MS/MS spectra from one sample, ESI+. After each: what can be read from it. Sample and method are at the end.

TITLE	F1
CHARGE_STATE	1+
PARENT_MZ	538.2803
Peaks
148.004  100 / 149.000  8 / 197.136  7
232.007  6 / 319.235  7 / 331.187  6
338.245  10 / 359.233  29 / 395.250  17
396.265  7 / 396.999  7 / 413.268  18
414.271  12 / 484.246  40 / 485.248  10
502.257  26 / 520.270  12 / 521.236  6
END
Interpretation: Level 3: C26H45NO7S | [M+Na]+ | Taurocholic acid or isomer | CC(CCC(=O)NCCS(=O)(=O)O)C1CCC2C3C(O)CC4CC(O)CCC4(C)C3CC(O)C12C. Class: Steroids and steroid derivatives. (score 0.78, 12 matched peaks). RT 4.1 min.
Assigned peaks: 414.271 = C22H40NO4S+ (C4H5NaO3 lost); 520.270 = C26H43NNaO6S+ (H2O lost)

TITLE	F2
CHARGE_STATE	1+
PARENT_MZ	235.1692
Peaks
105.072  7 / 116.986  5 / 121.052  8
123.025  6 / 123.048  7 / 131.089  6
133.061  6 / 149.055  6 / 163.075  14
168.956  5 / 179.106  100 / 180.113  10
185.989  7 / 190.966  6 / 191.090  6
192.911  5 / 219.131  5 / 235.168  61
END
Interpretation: Ion C15H23O2+, likely [M+H]+ of C15H22O2; structure open. RT 6.1 min.
Assigned peaks: 163.075 = C10H11O2+ (C5H12 lost); 179.106 = C11H15O2+ (C4H8 lost); 235.168 = C15H23O2+ precursor

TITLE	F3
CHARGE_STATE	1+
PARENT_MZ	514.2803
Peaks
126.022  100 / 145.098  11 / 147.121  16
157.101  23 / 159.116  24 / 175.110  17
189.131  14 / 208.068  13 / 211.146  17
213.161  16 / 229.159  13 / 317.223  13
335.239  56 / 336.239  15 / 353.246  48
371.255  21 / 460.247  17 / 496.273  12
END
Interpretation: Ion C26H44NO7S+, likely [M+H]+ of C26H43NO7S; structure open. Likely class: Steroids and steroid derivatives. RT 3.9 min.
Structure candidates for C26H43NO7S [M+H]+, most likely first: CC(CCC(=O)NCCS(=O)(=O)O)C1CCC2C3C(=O)C(O)C4CC(O)CCC4(C)C3CCC12C (in silico): 0.12; 7-oxo-taurodeoxycholate, CC(CCC(=O)NCCS(=O)(=O)O)C1CCC2C3C(=O)CC4CC(O)CCC4(C)C3CC(O)C12C: 0.05; none of these: 0.83
Assigned peaks: 126.022 = C2H8NO3S+; 147.121 = C8H19S+; 157.101 = C12H13+; 159.116 = C12H15+; 189.131 = C10H21OS+; 229.159 = C16H21O+; 353.246 = C24H33O2+ (C2H11NO5S lost); 496.273 = C26H42NO6S+ (H2O lost)

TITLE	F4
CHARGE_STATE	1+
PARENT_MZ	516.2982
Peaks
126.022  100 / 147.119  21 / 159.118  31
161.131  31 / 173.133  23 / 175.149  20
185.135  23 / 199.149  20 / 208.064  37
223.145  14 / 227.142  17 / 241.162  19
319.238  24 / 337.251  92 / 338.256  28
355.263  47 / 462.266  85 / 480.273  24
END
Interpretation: Ion C26H46NO7S+, likely [M+H]+ of C26H45NO7S; structure open. Likely class: Steroids and steroid derivatives. RT 3.8 min.
Structure candidates for C26H45NO7S [M+H]+, most likely first: taurohyocholic acid, CC(CCC(=O)NCCS(=O)(=O)O)C1CCC2C3C(O)C(O)C4CC(O)CCC4(C)C3CCC12C: 0.30; CC(CCC(=O)NCCS(=O)(=O)O)C1CCC2C3(O)CCC4CC(O)CCC4(C)C3CC(O)C12C: 0.05; CC(CCC(=O)NCCS(=O)(=O)O)C1CCC2C3CC(O)C4CC(O)CCC4(C)C3CC(O)C12C: 0.03; none of these: 0.62
Assigned peaks: 126.022 = C2H8NO3S+; 159.118 = C12H15+; 173.133 = C13H17+; 175.149 = C13H19+; 185.135 = C11H21S+; 199.149 = C15H19+; 208.064 = C7H14NO4S+; 227.142 = C16H19O+; 241.162 = C14H25OS+; 337.251 = C24H33O+ (C2H13NO6S lost); 355.263 = C24H35O2+ (C2H11NO5S lost)

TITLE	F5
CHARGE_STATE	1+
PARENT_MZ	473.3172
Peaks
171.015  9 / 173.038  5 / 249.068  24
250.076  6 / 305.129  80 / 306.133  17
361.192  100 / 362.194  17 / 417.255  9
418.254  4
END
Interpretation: Ion C29H46O3P+, likely [M+H]+ of C29H45O3P; structure open. Likely class: Benzene and substituted derivatives. RT 8.4 min.
Structure candidates for C29H45O3P [M+H]+, most likely first: CC(C)(C)c1ccc(OP(C)(=O)Oc2ccc(C(C)(C)C)cc2C(C)(C)C)c(C(C)(C)C)c1: 0.25; bis(2,4-ditert-butylphenyl) methyl phosphite, COP(Oc1ccc(C(C)(C)C)cc1C(C)(C)C)Oc1ccc(C(C)(C)C)cc1C(C)(C)C: 0.14; Cc1cc(C(C)(C)C)c(OP(O)Oc2ccc(C(C)(C)C)cc2C(C)(C)C)c(C(C)(C)C)c1: 0.11; none of these: 0.50
Assigned peaks: 249.068 = C13H14O3P+; 305.129 = C17H22O3P+ (C12H24 lost); 361.192 = C21H30O3P+ (C8H16 lost); 417.255 = C25H38O3P+ (C4H8 lost)

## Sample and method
Instrument: maXis
Study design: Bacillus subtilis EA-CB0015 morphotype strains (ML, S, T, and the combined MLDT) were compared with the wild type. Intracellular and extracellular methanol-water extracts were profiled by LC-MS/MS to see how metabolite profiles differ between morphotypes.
Run type: blank
Study: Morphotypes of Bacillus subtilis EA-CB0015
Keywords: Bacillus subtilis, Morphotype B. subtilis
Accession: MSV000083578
